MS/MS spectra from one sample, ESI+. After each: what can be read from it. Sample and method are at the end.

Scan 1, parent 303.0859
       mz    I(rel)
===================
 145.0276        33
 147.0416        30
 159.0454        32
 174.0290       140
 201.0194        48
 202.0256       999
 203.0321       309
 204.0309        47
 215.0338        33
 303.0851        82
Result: Ion C16H15O6+, likely [M+H]+ of C16H14O6; structure open. Likely class: Coumarins and derivatives. Estimated probability 0.99. It comes off at 4.9 min.
Chance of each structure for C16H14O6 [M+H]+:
  ethyl 2-(7-oxofuro[3,2-g]chromen-4-yl)oxypropanoate, CCOC(=O)C(C)Oc1c2ccoc2cc2oc(=O)ccc12 0.10
  CC(C)(O)C(=O)COc1c2ccoc2cc2oc(=O)ccc12 (in silico) 0.07
  methyl 2-(7-oxofuro[3,2-g]chromen-4-yl)oxybutanoate, CCC(Oc1c2ccoc2cc2oc(=O)ccc12)C(=O)OC 0.04
  something else 0.79
Fragment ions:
  203.0321 C11H7O4+
  303.0851 precursor

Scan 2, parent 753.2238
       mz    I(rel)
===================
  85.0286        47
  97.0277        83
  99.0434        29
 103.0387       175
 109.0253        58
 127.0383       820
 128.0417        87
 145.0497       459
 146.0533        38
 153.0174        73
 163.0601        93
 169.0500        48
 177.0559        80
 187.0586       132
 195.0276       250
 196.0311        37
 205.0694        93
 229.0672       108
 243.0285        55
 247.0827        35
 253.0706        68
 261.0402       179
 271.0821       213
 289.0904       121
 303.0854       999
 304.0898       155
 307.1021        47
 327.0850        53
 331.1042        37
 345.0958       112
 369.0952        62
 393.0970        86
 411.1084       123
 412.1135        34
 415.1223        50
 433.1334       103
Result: Ion C34H41O19+, likely [M+H]+ of C34H40O19; structure open. Likely class: Flavonoids. Estimated probability 0.74. It comes off at 4.6 min.
Fragment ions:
  85.0286 C4H5O2+
  97.0277 C5H5O2+
  103.0387 C4H7O3+
  127.0383 C6H7O3+
  145.0497 C6H9O4+
  153.0174 C7H5O4+
  163.0601 C6H11O5+
  169.0500 C8H9O4+
  187.0586 C8H11O5+
  195.0276 C9H7O5+
  205.0694 C8H13O6+
  243.0285 C13H7O5+
  253.0706 C12H13O6+
  261.0402 C13H9O6+
  271.0821 C12H15O7+
  289.0904 C12H17O8+
  303.0854 C16H15O6+
  307.1021 C12H19O9+
  327.0850 C18H15O6+
  345.0958 C18H17O7+
  369.0952 C20H17O7+
  393.0970 C22H17O7+
  415.1223 C18H23O11+
  433.1334 C18H25O12+

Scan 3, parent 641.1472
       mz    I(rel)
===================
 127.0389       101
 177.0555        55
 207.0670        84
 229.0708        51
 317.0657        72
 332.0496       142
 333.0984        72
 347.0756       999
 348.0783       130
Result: No confident match or formula. It comes off at 4.9 min.

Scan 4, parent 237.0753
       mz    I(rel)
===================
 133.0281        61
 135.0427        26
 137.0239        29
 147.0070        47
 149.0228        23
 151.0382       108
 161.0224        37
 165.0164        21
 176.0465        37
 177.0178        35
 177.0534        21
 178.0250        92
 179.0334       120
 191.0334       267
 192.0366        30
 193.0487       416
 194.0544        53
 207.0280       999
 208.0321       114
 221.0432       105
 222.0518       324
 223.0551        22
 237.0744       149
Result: Composition C12H13O5+; not identified further. Likely class: Coumarins and derivatives. Estimated probability 1.00. It comes off at 4.8 min.
Fragment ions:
  133.0281 C8H5O2+
  151.0382 C8H7O3+ loss of C4H6O2
  179.0334 C9H7O4+ loss of C3H6O
  191.0334 C10H7O4+ loss of C2H6O
  193.0487 C10H9O4+ loss of C2H4O
  207.0280 C10H7O5+ loss of C2H6
  221.0432 C11H9O5+ loss of CH4
  237.0744 precursor

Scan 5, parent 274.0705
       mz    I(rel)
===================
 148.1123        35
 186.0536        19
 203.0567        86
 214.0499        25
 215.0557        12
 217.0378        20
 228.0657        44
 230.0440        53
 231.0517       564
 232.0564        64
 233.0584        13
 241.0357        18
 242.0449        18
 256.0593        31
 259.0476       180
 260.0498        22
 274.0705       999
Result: Ion C14H12NO5+, likely [M+H]+ of C14H11NO5; structure open. Estimated probability 0.99. It comes off at 4.6 min.
Fragment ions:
  214.0499 C12H8NO3+ loss of C2H4O2
  228.0657 C13H10NO3+ loss of CH2O2
  230.0440 C12H8NO4+ loss of C2H4O
  256.0593 C14H10NO4+ loss of H2O
  274.0705 precursor

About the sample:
Source given for the study: food metagenome
MS platform: maXis
Preparation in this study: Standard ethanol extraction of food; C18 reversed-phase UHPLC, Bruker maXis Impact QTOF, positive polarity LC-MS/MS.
Material: Lemon_peel
Method: C18 UHPLC, positive mode, maXis Impact
Extract: ethanol
Title: GFOP - Food - plate26 fruit/veg mixed
